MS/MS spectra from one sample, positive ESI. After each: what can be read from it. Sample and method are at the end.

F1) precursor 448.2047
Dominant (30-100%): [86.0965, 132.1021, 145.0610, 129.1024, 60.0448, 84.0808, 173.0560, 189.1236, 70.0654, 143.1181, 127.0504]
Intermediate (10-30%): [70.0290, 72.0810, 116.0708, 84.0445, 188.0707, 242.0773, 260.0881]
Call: C17H30N5O9+; most likely C17H29N5O9 as [M+H]+. No structure assigned. Confidence 0.98. RT 1.0 min.
Peak formulas, by exact mass: 260.0881 = C9H14N3O6+; 242.0773 = C9H12N3O5+; 189.1236 = C8H17N2O3+; 188.0707 = C11H10NO2+; 173.0560 = C6H9N2O4+; 145.0610 = C5H9N2O3+; 143.1181 = C7H15N2O+; 132.1021 = C6H14NO2+; 129.1024 = C6H13N2O+; 127.0504 = C5H7N2O2+; 116.0708 = C5H10NO2+; 86.0965 = C5H12N+; 84.0808 = C5H10N+; 84.0445 = C4H6NO+; 72.0810 = C4H10N+; 70.0654 = C4H8N+; 70.0290 = C3H4NO+; 60.0448 = C2H6NO+

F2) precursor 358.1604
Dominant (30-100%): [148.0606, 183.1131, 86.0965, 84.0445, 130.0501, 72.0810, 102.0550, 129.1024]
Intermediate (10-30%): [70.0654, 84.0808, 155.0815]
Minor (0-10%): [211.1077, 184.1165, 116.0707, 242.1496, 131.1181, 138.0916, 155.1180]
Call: C15H24N3O7+; most likely C15H23N3O7 as [M+H]+. No structure assigned. Confidence 0.83. RT 0.8 min.
Peak formulas, by exact mass: 242.1496 = C11H20N3O3+; 211.1077 = C10H15N2O3+; 183.1131 = C9H15N2O2+; 155.1180 = C8H15N2O+; 155.0815 = C7H11N2O2+; 148.0606 = C5H10NO4+; 138.0916 = C8H12NO+; 131.1181 = C6H15N2O+; 130.0501 = C5H8NO3+; 129.1024 = C6H13N2O+; 116.0707 = C5H10NO2+; 102.0550 = C4H8NO2+; 86.0965 = C5H12N+; 84.0808 = C5H10N+; 84.0445 = C4H6NO+; 72.0810 = C4H10N+; 70.0654 = C4H8N+

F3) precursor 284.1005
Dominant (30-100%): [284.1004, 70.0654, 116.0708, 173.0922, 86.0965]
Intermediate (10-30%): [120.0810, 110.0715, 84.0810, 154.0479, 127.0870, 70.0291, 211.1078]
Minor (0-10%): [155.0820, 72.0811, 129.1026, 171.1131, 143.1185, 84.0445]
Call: Ion formula C13H15N3NaO3+; adduct and structure open. This ion alone may not settle the call. Confidence 0.98. RT 1.2 min.
Peak formulas, by exact mass: 284.1004 = C13H15N3NaO3+ precursor; 173.0922 = C7H13N2O3+; 155.0820 = C7H11N2O2+; 154.0479 = C5H9NNaO3+; 127.0870 = C6H11N2O+; 120.0810 = C8H10N+; 116.0708 = C5H10NO2+; 110.0715 = C5H8N3+; 86.0965 = C5H12N+; 84.0810 = C5H10N+; 84.0445 = C4H6NO+; 72.0811 = C4H10N+; 70.0654 = C4H8N+; 70.0291 = C3H4NO+

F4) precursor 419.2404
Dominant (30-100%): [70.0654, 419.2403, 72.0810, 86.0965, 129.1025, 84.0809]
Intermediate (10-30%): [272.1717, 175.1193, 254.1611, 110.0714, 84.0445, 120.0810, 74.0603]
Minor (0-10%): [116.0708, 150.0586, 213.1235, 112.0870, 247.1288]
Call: C20H31N6O4+; most likely C20H30N6O4 as [M+H]+. No structure assigned. Confidence 0.91. RT 1.0 min.
Peak formulas, by exact mass: 419.2403 = C20H31N6O4+ precursor; 272.1717 = C11H22N5O3+; 254.1611 = C11H20N5O2+; 213.1235 = C10H17N2O3+; 175.1193 = C6H15N4O2+; 129.1025 = C6H13N2O+; 120.0810 = C8H10N+; 116.0708 = C5H10NO2+; 112.0870 = C5H10N3+; 110.0714 = C5H8N3+; 86.0965 = C5H12N+; 84.0809 = C5H10N+; 84.0445 = C4H6NO+; 74.0603 = C3H8NO+; 72.0810 = C4H10N+; 70.0654 = C4H8N+
Chance of each structure for C20H30N6O4 [M+H]+: Pro-Arg-Phe, NC(N)=NCCCC(NC(=O)C1CCCN1)C(=O)NC(Cc1ccccc1)C(=O)O, p=0.19; other, p=0.81

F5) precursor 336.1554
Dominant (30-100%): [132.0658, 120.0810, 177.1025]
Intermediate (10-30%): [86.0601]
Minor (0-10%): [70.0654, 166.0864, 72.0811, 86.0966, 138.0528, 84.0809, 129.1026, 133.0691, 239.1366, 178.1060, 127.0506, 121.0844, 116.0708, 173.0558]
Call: C16H22N3O5+; most likely C16H21N3O5 as [M+H]+. No structure assigned. Confidence 0.96. RT 1.2 min.
Peak formulas, by exact mass: 177.1025 = C10H13N2O+; 166.0864 = C9H12NO2+; 132.0658 = C5H10NO3+; 129.1026 = C6H13N2O+; 120.0810 = C8H10N+; 86.0966 = C5H12N+; 86.0601 = C4H8NO+; 84.0809 = C5H10N+; 72.0811 = C4H10N+; 70.0654 = C4H8N+
Chance of each structure for C16H21N3O5 [M+H]+: NCC(=O)NC(Cc1ccccc1)C(=O)N1CC(O)CC1C(=O)O (in silico), p=0.13; NC(Cc1ccccc1)C(=O)NCC(=O)N1CC(O)CC1C(=O)O (in silico), p=0.08; other, p=0.79

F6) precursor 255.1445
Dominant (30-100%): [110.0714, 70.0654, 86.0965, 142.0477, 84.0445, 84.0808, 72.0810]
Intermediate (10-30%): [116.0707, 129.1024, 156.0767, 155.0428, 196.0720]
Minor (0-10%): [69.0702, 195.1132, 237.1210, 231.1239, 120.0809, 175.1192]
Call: C11H19N4O3+; most likely C11H18N4O3 as [M+H]+. No structure assigned. Class: Carboxylic acids and derivatives. Confidence 0.98. RT 0.3 min.
Peak formulas, by exact mass: 196.0720 = C8H10N3O3+ (loss of C3H9N); 195.1132 = C10H15N2O2+ (loss of CH4N2O); 175.1192 = C6H15N4O2+ (loss of C5H4O); 156.0767 = C6H10N3O2+ (loss of C5H9NO); 142.0477 = C4H6N4O2+•; 129.1024 = C6H13N2O+; 120.0809 = C8H10N+; 116.0707 = C5H10NO2+; 110.0714 = C5H8N3+; 86.0965 = C5H12N+; 84.0808 = C5H10N+; 84.0445 = C4H6NO+; 72.0810 = C4H10N+; 70.0654 = C4H8N+; 69.0702 = C5H9+

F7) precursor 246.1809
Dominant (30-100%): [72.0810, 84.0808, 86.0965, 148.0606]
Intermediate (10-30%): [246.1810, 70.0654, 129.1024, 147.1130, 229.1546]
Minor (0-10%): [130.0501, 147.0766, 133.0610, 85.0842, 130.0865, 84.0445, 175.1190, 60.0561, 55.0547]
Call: C11H24N3O3+; most likely C11H23N3O3 as [M+H]+. No structure assigned. Confidence 0.94. RT 0.3 min.
Peak formulas, by exact mass: 246.1810 = C11H24N3O3+ precursor; 229.1546 = C11H21N2O3+ (loss of NH3); 147.1130 = C6H15N2O2+ (loss of C5H9NO); 147.0766 = C5H11N2O3+ (loss of C6H13N); 133.0610 = C4H9N2O3+; 130.0865 = C6H12NO2+; 130.0501 = C5H8NO3+; 129.1024 = C6H13N2O+; 86.0965 = C5H12N+; 84.0808 = C5H10N+; 84.0445 = C4H6NO+; 72.0810 = C4H10N+; 70.0654 = C4H8N+; 55.0547 = C4H7+
Chance of each structure for C11H23N3O3 [M+H]+: Valyllysine, CC(C)C(N)C(=O)NC(CCCCN)C(=O)O, p=0.39; Lysylvaline, CC(C)C(NC(=O)C(N)CCCCN)C(=O)O, p=0.05; other, p=0.56

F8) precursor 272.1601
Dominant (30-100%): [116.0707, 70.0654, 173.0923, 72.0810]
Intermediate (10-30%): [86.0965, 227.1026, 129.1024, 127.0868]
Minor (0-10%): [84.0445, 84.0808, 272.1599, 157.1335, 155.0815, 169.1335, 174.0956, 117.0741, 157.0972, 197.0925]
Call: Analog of H-Gly-Gly-Pro-OH (NCC(=O)NCC(=O)N1CCCC1C(=O)O); mass difference +42.0470, +C3H6. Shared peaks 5, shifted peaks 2. Ion C12H22N3O4+, neutral C12H21N3O4. Treat the relationship as a lead only. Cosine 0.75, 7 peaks. RT 0.5 min.
Peak formulas, by exact mass: 272.1599 = C12H22N3O4+ precursor; 173.0923 = C7H13N2O3+ (loss of C5H9NO); 169.1335 = C9H17N2O+; 157.0972 = C7H13N2O2+; 155.0815 = C7H11N2O2+; 129.1024 = C6H13N2O+; 127.0868 = C6H11N2O+; 116.0707 = C5H10NO2+; 70.0654 = C4H8N+

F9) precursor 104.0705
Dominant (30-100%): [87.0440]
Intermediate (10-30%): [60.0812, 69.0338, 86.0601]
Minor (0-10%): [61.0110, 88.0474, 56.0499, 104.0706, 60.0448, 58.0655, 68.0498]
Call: Level 2: gamma-Aminobutyric acid | C4H9NO2 | [M+H]+ | NCCCC(=O)O. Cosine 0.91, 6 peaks. RT 0.3 min.
Peak formulas, by exact mass: 104.0706 = C4H10NO2+ precursor; 87.0440 = C4H7O2+ (loss of NH3); 86.0601 = C4H8NO+ (loss of H2O); 69.0338 = C4H5O+ (loss of H2O + NH3); 68.0498 = C4H6N+ (loss of 2 H2O); 60.0812 = C3H10N+ (loss of CO2)

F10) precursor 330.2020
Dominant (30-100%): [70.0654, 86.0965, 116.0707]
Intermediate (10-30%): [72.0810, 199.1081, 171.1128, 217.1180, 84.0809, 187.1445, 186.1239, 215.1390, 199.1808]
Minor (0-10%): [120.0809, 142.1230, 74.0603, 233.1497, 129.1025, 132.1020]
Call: C15H28N3O5+; most likely C15H27N3O5 as [M+H]+. No structure assigned. Class: Carboxylic acids and derivatives. Confidence 0.97. RT 0.9 min.
Peak formulas, by exact mass: 233.1497 = C10H21N2O4+ (loss of C5H7NO); 217.1180 = C9H17N2O4+; 215.1390 = C10H19N2O3+; 199.1808 = C11H23N2O+; 199.1081 = C9H15N2O3+; 187.1445 = C9H19N2O2+; 186.1239 = C8H16N3O2+; 171.1128 = C8H15N2O2+; 142.1230 = C8H16NO+; 132.1020 = C6H14NO2+; 129.1025 = C6H13N2O+; 120.0809 = C8H10N+; 116.0707 = C5H10NO2+; 86.0965 = C5H12N+; 84.0809 = C5H10N+; 74.0603 = C3H8NO+; 72.0810 = C4H10N+; 70.0654 = C4H8N+

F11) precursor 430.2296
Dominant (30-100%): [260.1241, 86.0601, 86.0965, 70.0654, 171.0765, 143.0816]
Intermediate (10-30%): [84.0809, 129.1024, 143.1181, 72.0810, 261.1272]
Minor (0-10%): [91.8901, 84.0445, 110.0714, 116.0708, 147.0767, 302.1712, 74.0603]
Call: C18H32N5O7+; most likely C18H31N5O7 as [M+H]+. No structure assigned. Class: Carboxylic acids and derivatives. Confidence 0.95. RT 1.4 min.
Peak formulas, by exact mass: 302.1712 = C13H24N3O5+; 260.1241 = C10H18N3O5+; 171.0765 = C7H11N2O3+; 147.0767 = C5H11N2O3+; 143.1181 = C7H15N2O+; 143.0816 = C6H11N2O2+; 129.1024 = C6H13N2O+; 116.0708 = C5H10NO2+; 110.0714 = C5H8N3+; 86.0965 = C5H12N+; 86.0601 = C4H8NO+; 84.0809 = C5H10N+; 84.0445 = C4H6NO+; 74.0603 = C3H8NO+; 72.0810 = C4H10N+; 70.0654 = C4H8N+
Chance of each structure for C18H31N5O7 [M+H]+: CC(C)CC(NC(=O)CN)C(=O)N1CC(O)CC1C(=O)NCC(=O)NC(C)C(=O)O (in silico), p=0.08; CCC(C)C(NC(=O)CN)C(=O)N1CC(O)CC1C(=O)NCC(=O)NC(C)C(=O)O (in silico), p=0.03; other, p=0.89

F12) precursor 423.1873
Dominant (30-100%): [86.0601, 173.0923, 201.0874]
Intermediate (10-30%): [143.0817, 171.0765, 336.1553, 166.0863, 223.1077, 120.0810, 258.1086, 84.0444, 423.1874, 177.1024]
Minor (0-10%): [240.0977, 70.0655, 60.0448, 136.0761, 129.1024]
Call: C19H27N4O7+; most likely C19H26N4O7 as [M+H]+. No structure assigned. Class: Carboxylic acids and derivatives. Confidence 0.99. RT 1.5 min.
Peak formulas, by exact mass: 423.1874 = C19H27N4O7+ precursor; 336.1553 = C16H22N3O5+ (loss of C3H5NO2); 258.1086 = C10H16N3O5+; 240.0977 = C10H14N3O4+; 223.1077 = C11H15N2O3+; 201.0874 = C8H13N2O4+; 177.1024 = C10H13N2O+; 173.0923 = C7H13N2O3+; 171.0765 = C7H11N2O3+; 166.0863 = C9H12NO2+; 143.0817 = C6H11N2O2+; 136.0761 = C8H10NO+; 129.1024 = C6H13N2O+; 120.0810 = C8H10N+; 86.0601 = C4H8NO+; 84.0444 = C4H6NO+; 70.0655 = C4H8N+; 60.0448 = C2H6NO+
Chance of each structure for C19H26N4O7 [M+H]+: NC(CO)C(=O)N1CC(O)CC1C(=O)NCC(=O)NC(Cc1ccccc1)C(=O)O (in silico), p=0.15; other, p=0.85

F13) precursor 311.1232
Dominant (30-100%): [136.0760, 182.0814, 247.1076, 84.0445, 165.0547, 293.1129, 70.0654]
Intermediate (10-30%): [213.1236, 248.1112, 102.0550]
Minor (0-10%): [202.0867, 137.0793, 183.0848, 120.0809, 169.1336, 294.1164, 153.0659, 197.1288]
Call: alpha-Glutamyl-Tyrosine, C14H18N2O6, [M+H]+, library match (level 2). SMILES NC(CCC(=O)O)C(=O)NC(Cc1ccc(O)cc1)C(=O)O. RT 0.5 min.
Peak formulas, by exact mass: 293.1129 = C14H17N2O5+ (loss of H2O); 247.1076 = C13H15N2O3+ (loss of CH2O2 + H2O); 213.1236 = C10H17N2O3+ (loss of C4H2O3); 202.0867 = C12H12NO2+; 197.1288 = C10H17N2O2+; 182.0814 = C9H12NO3+ from *NC(Cc1ccc(O)cc1)C(=O)O; 165.0547 = C9H9O3+ from *C(Cc1ccc(O)cc1)C(=O)O; 153.0659 = C7H9N2O2+; 136.0760 = C8H10NO+ tyrosine immonium; 120.0809 = C8H10N+ phenylalanine immonium; 102.0550 = C4H8NO2+ from *C(N)CCC(=O)O; 84.0445 = C4H6NO+

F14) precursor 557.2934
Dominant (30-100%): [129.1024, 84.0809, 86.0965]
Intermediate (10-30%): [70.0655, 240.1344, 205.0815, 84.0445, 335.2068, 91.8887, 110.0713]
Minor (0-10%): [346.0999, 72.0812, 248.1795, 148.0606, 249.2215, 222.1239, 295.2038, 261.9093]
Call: Ion formula C24H41N6O9+; adduct and structure open. Class: Polypeptides. Confidence 0.94. RT 1.5 min.
Peak formulas, by exact mass: 346.0999 = C11H16N5O8+; 249.2215 = C17H29O+; 240.1344 = C11H18N3O3+; 222.1239 = C11H16N3O2+; 205.0815 = C7H13N2O5+; 148.0606 = C5H10NO4+; 129.1024 = C6H13N2O+; 110.0713 = C5H8N3+; 86.0965 = C5H12N+; 84.0809 = C5H10N+; 84.0445 = C4H6NO+; 72.0812 = C4H10N+; 70.0655 = C4H8N+

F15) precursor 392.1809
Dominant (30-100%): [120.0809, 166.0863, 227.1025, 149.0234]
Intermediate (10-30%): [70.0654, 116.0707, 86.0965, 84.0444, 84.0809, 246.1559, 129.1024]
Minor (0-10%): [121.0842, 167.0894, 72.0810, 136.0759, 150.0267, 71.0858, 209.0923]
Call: C19H26N3O6+; most likely C19H25N3O6 as [M+H]+. No structure assigned. Confidence 0.99. RT 0.6 min.
Peak formulas, by exact mass: 227.1025 = C10H15N2O4+; 209.0923 = C10H13N2O3+; 166.0863 = C9H12NO2+; 149.0234 = C8H5O3+; 136.0759 = C8H10NO+; 129.1024 = C6H13N2O+; 120.0809 = C8H10N+; 116.0707 = C5H10NO2+; 86.0965 = C5H12N+; 84.0809 = C5H10N+; 84.0444 = C4H6NO+; 72.0810 = C4H10N+; 71.0858 = C5H11+; 70.0654 = C4H8N+
Chance of each structure for C19H25N3O6 [M+H]+: Glu-Phe-Pro, NC(CCC(=O)O)C(=O)NC(Cc1ccccc1)C(=O)N1CCCC1C(=O)O, p=0.10; other, p=0.90

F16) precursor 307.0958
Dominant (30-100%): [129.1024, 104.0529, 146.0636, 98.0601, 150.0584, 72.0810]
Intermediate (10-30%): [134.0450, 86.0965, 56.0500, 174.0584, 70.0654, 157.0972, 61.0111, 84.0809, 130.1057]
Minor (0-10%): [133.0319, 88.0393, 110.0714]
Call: C11H19N2O6S+; most likely C11H18N2O6S as [M+H]+. No structure assigned. Class: Carboxylic acids and derivatives. Confidence 0.99. RT 0.9 min.
Peak formulas, by exact mass: 174.0584 = C7H12NO2S+; 157.0972 = C7H13N2O2+; 150.0584 = C5H12NO2S+; 146.0636 = C6H12NOS+; 134.0450 = C4H8NO4+; 133.0319 = C5H9O2S+; 129.1024 = C6H13N2O+; 104.0529 = C4H10NS+; 98.0601 = C5H8NO+; 88.0393 = C3H6NO2+; 86.0965 = C5H12N+; 84.0809 = C5H10N+; 72.0810 = C4H10N+; 70.0654 = C4H8N+; 61.0111 = C2H5S+; 56.0500 = C3H6N+
Chance of each structure for C11H18N2O6S [M+H]+: CSCCC(NC(C)=O)C(=O)NC(CC(=O)O)C(=O)O (in silico), p=0.19; other, p=0.81

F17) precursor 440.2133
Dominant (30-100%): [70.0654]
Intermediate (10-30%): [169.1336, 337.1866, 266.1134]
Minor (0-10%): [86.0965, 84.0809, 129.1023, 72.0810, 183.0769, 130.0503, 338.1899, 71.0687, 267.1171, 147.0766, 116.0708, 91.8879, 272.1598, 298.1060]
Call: C19H30N5O7+; most likely C19H29N5O7 as [M+H]+. No structure assigned. Confidence 0.95. RT 1.7 min.
Peak formulas, by exact mass: 337.1866 = C16H25N4O4+; 266.1134 = C12H16N3O4+; 183.0769 = C8H11N2O3+; 169.1336 = C9H17N2O+; 129.1023 = C6H13N2O+; 86.0965 = C5H12N+; 84.0809 = C5H10N+; 72.0810 = C4H10N+; 70.0654 = C4H8N+
Chance of each structure for C19H29N5O7 [M+H]+: CC(C)C(NC(=O)C1CCCN1C(=O)CNC(=O)C1CCC(=O)N1)C(=O)NCC(=O)O (in silico), p=0.22; other, p=0.78

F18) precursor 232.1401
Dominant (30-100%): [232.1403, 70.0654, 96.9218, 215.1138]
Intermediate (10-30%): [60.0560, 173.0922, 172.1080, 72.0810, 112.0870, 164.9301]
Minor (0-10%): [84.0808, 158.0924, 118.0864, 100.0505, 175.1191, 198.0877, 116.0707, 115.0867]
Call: Ion formula C8H18N5O3+; adduct and structure open. Confidence 1.00. RT 0.2 min.
Peak formulas, by exact mass: 232.1403 = C8H18N5O3+ precursor; 215.1138 = C8H15N4O3+ (loss of NH3); 175.1191 = C6H15N4O2+ (loss of C2H3NO); 173.0922 = C7H13N2O3+ (loss of CH5N3); 172.1080 = C7H14N3O2+ (loss of CH4N2O); 158.0924 = C6H12N3O2+ (loss of C2H6N2O); 118.0864 = C5H12NO2+; 116.0707 = C5H10NO2+; 115.0867 = C5H11N2O+; 112.0870 = C5H10N3+; 100.0505 = C3H6N3O+; 84.0808 = C5H10N+; 72.0810 = C4H10N+; 70.0654 = C4H8N+

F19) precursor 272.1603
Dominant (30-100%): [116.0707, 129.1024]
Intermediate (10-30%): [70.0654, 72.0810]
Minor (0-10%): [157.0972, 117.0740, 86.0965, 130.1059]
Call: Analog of Valylproline (CC(C)C(N)C(=O)N1CCCC1C(=O)O); mass difference +57.0215, +C2H3NO. 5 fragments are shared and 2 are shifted. Formula C12H21N3O4, [M+H]+. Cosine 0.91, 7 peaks. RT 1.1 min.
Peak formulas, by exact mass: 129.1024 = C6H13N2O+; 116.0707 = C5H10NO2+; 86.0965 = C5H12N+; 72.0810 = C4H10N+; 70.0654 = C4H8N+

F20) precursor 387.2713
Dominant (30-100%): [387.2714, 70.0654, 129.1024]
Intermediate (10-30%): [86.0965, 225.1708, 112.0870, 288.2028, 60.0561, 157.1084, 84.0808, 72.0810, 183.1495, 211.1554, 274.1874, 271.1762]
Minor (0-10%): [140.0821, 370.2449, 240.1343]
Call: C17H35N6O4+; most likely C17H34N6O4 as [M+H]+. No structure assigned. Confidence 0.97. RT 0.6 min.
Peak formulas, by exact mass: 387.2714 = C17H35N6O4+ precursor; 370.2449 = C17H32N5O4+ (loss of NH3); 288.2028 = C12H26N5O3+ (loss of C5H9NO); 274.1874 = C11H24N5O3+; 271.1762 = C12H23N4O3+; 240.1343 = C11H18N3O3+; 225.1708 = C11H21N4O+; 211.1554 = C10H19N4O+; 183.1495 = C10H19N2O+; 157.1084 = C6H13N4O+; 140.0821 = C6H10N3O+; 129.1024 = C6H13N2O+; 112.0870 = C5H10N3+; 86.0965 = C5H12N+; 84.0808 = C5H10N+; 72.0810 = C4H10N+; 70.0654 = C4H8N+

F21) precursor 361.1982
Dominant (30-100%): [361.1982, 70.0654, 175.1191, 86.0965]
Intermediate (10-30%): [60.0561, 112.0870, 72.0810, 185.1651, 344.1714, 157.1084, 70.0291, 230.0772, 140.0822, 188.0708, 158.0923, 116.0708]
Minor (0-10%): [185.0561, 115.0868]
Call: C17H25N6O3+; most likely C17H24N6O3 as [M+H]+. No structure assigned. Class: Carboxylic acids and derivatives. Confidence 0.93. RT 0.7 min.
Peak formulas, by exact mass: 361.1982 = C17H25N6O3+ precursor; 344.1714 = C17H22N5O3+ (loss of NH3); 188.0708 = C11H10NO2+; 185.1651 = C10H21N2O+; 175.1191 = C6H15N4O2+; 158.0923 = C6H12N3O2+; 157.1084 = C6H13N4O+; 140.0822 = C6H10N3O+; 116.0708 = C5H10NO2+; 115.0868 = C5H11N2O+; 112.0870 = C5H10N3+; 86.0965 = C5H12N+; 72.0810 = C4H10N+; 70.0654 = C4H8N+; 70.0291 = C3H4NO+
Chance of each structure for C17H24N6O3 [M+H]+: N=C(N)NCCCC(N)C(=O)NC(Cc1c[nH]c2ccccc12)C(=O)O, p=0.19; other, p=0.81

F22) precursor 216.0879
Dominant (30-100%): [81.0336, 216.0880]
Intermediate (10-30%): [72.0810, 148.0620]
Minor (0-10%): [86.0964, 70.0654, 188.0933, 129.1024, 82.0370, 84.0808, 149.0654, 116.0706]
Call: Tentative: kinetin (C10H9N5O, [M+H]+), c12ncnc-1c(NCc1ccco1)[nH]cn2, or a close isomer. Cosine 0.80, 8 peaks. RT 1.7 min.
Peak formulas, by exact mass: 216.0880 = C10H10N5O+ precursor; 188.0933 = C9H10N5+ (loss of CO); 148.0620 = C6H6N5+ (loss of C4H4O); 81.0336 = C5H5O+

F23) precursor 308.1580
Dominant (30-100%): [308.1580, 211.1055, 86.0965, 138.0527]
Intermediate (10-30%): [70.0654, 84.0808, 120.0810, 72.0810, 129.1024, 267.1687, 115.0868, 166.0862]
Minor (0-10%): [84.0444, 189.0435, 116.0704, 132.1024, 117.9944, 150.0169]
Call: C13H23N3NaO4+; most likely C13H23N3O4 as [M+Na]+. No structure assigned. Confidence 0.91. RT 1.7 min.
Peak formulas, by exact mass: 308.1580 = C13H23N3NaO4+ precursor; 211.1055 = C8H16N2NaO3+ (loss of C5H7NO); 166.0862 = C9H12NO2+; 150.0169 = C5H5NNaO3+; 138.0527 = C5H9NNaO2+; 132.1024 = C6H14NO2+; 129.1024 = C6H13N2O+; 120.0810 = C8H10N+; 116.0704 = C5H10NO2+; 115.0868 = C5H11N2O+; 86.0965 = C5H12N+; 84.0808 = C5H10N+; 84.0444 = C4H6NO+; 72.0810 = C4H10N+; 70.0654 = C4H8N+

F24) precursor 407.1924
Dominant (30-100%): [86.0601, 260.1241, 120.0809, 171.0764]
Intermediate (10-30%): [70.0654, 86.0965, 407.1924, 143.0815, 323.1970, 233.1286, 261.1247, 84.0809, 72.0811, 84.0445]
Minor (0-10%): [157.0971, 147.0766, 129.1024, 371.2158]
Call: C19H27N4O6+; most likely C19H26N4O6 as [M+H]+. No structure assigned. Class: Carboxylic acids and derivatives. Confidence 0.91. RT 1.8 min.
Peak formulas, by exact mass: 407.1924 = C19H27N4O6+ precursor; 323.1970 = C17H27N2O4+ (loss of C2N2O2); 260.1241 = C10H18N3O5+; 233.1286 = C13H17N2O2+; 171.0764 = C7H11N2O3+; 157.0971 = C7H13N2O2+; 147.0766 = C5H11N2O3+; 143.0815 = C6H11N2O2+; 129.1024 = C6H13N2O+; 120.0809 = C8H10N+; 86.0965 = C5H12N+; 86.0601 = C4H8NO+; 84.0809 = C5H10N+; 84.0445 = C4H6NO+; 72.0811 = C4H10N+; 70.0654 = C4H8N+

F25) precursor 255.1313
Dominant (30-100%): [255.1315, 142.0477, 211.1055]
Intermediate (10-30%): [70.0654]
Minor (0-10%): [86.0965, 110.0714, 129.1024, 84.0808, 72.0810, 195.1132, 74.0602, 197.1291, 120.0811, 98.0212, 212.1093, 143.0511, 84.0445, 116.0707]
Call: C10H20N2NaO4+; most likely C10H20N2O4 as [M+Na]+. No structure assigned. Confidence 0.96. RT 0.6 min.
Peak formulas, by exact mass: 255.1315 = C10H20N2NaO4+ precursor; 211.1055 = C8H16N2NaO3+ (loss of C2H4O); 197.1291 = C10H17N2O2+ (loss of H3NaO2); 195.1132 = C10H15N2O2+ (loss of H5NaO2); 142.0477 = C4H9NNaO3+; 129.1024 = C6H13N2O+; 120.0811 = C8H10N+; 116.0707 = C5H10NO2+; 98.0212 = C2H5NNaO2+; 86.0965 = C5H12N+; 84.0808 = C5H10N+; 84.0445 = C4H6NO+; 74.0602 = C3H8NO+; 72.0810 = C4H10N+; 70.0654 = C4H8N+
Chance of each structure for C10H20N2O4 [M+Na]+: Thr-Ile, CCC(C)C(NC(=O)C(N)C(C)O)C(=O)O, p=0.20; Threonylleucine, CC(C)CC(NC(=O)C(N)C(C)O)C(=O)O, p=0.10; Ile-Thr, CCC(C)C(N)C(=O)NC(C(=O)O)C(C)O, p=0.04; other, p=0.66

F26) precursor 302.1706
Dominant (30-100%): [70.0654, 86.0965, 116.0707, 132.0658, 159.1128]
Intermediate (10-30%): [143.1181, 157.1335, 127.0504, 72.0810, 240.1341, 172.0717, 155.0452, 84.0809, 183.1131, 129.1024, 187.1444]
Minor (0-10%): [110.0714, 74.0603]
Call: C13H24N3O5+; most likely C13H23N3O5 as [M+H]+. No structure assigned. Confidence 0.91. RT 0.5 min.
Peak formulas, by exact mass: 240.1341 = C11H18N3O3+ (loss of C2H6O2); 187.1444 = C9H19N2O2+; 183.1131 = C9H15N2O2+; 172.0717 = C6H10N3O3+; 159.1128 = C7H15N2O2+; 157.1335 = C8H17N2O+; 155.0452 = C6H7N2O3+; 143.1181 = C7H15N2O+; 132.0658 = C5H10NO3+; 129.1024 = C6H13N2O+; 127.0504 = C5H7N2O2+; 116.0707 = C5H10NO2+; 110.0714 = C5H8N3+; 86.0965 = C5H12N+; 84.0809 = C5H10N+; 74.0603 = C3H8NO+; 72.0810 = C4H10N+; 70.0654 = C4H8N+
Chance of each structure for C13H23N3O5 [M+H]+: Ser-Pro-Val, CC(C)C(NC(=O)C1CCCN1C(=O)C(N)CO)C(=O)O, p=0.09; Pro-Ser-Val, CC(C)C(NC(=O)C(CO)NC(=O)C1CCCN1)C(=O)O, p=0.05; other, p=0.86

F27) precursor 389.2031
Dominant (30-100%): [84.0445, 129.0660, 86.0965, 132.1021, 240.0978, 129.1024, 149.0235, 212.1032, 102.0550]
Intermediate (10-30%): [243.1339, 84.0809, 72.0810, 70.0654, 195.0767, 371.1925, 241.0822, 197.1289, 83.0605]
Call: C16H29N4O7+; most likely C16H28N4O7 as [M+H]+. No structure assigned. Confidence 0.95. RT 0.9 min.
Peak formulas, by exact mass: 371.1925 = C16H27N4O6+ (loss of H2O); 243.1339 = C11H19N2O4+; 241.0822 = C10H13N2O5+; 240.0978 = C10H14N3O4+; 212.1032 = C9H14N3O3+; 197.1289 = C10H17N2O2+; 195.0767 = C9H11N2O3+; 149.0235 = C8H5O3+; 132.1021 = C6H14NO2+; 129.1024 = C6H13N2O+; 129.0660 = C5H9N2O2+; 102.0550 = C4H8NO2+; 86.0965 = C5H12N+; 84.0809 = C5H10N+; 84.0445 = C4H6NO+; 83.0605 = C4H7N2+; 72.0810 = C4H10N+; 70.0654 = C4H8N+
Chance of each structure for C16H28N4O7 [M+H]+: Gln-Glu-Ile, CCC(C)C(NC(=O)C(CCC(=O)O)NC(=O)C(N)CCC(N)=O)C(=O)O, p=0.06; Glu-Gln-Ile, CCC(C)C(NC(=O)C(CCC(N)=O)NC(=O)C(N)CCC(=O)O)C(=O)O, p=0.04; other, p=0.90

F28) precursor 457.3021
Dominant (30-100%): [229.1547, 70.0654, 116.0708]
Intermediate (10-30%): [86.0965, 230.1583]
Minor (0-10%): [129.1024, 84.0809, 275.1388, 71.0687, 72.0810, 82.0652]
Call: Ion formula C22H41N4O6+; adduct and structure open. Confidence 0.99. RT 0.7 min.
Peak formulas, by exact mass: 229.1547 = C11H21N2O3+; 129.1024 = C6H13N2O+; 116.0708 = C5H10NO2+; 86.0965 = C5H12N+; 84.0809 = C5H10N+; 70.0654 = C4H8N+

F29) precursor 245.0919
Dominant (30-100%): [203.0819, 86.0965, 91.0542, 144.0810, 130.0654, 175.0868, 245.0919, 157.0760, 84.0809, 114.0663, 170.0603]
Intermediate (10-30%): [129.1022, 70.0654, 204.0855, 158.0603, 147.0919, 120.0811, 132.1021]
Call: Ion formula C13H13N2O3+; adduct and structure open. Confidence 0.98. RT 1.2 min.
Peak formulas, by exact mass: 245.0919 = C13H13N2O3+ precursor; 203.0819 = C11H11N2O2+ (loss of C2H2O); 175.0868 = C10H11N2O+ (loss of C3H2O2); 170.0603 = C11H8NO+ (loss of C2H5NO2); 158.0603 = C10H8NO+ (loss of C3H5NO2); 157.0760 = C10H9N2+ (loss of C3H4O3); 147.0919 = C9H11N2+ (loss of C4H2O3); 144.0810 = C10H10N+; 130.0654 = C9H8N+; 120.0811 = C8H10N+; 91.0542 = C7H7+; 70.0654 = C4H8N+

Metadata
Species: Bacteroides massiliensis
Acquired on: Q Exactive
Study design: Gut bacterial monocultures were grown in vitro with or without bile acids added to the growth medium. Cultures were sampled at 0 and 72 hours to see how bacteria modify bile acids. Medium-only controls and blanks are included.
Preparation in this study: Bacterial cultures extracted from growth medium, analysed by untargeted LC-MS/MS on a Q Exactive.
Time: 72 h
Treatment: bile acids added
Strain: G000312445 | Phocaeicola massiliensis B84634 = Timone 84634 = DSM 17679 = JCM 13223
Material: bacterial culture
Study: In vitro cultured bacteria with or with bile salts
Keywords: Bile acids, Mono-culture
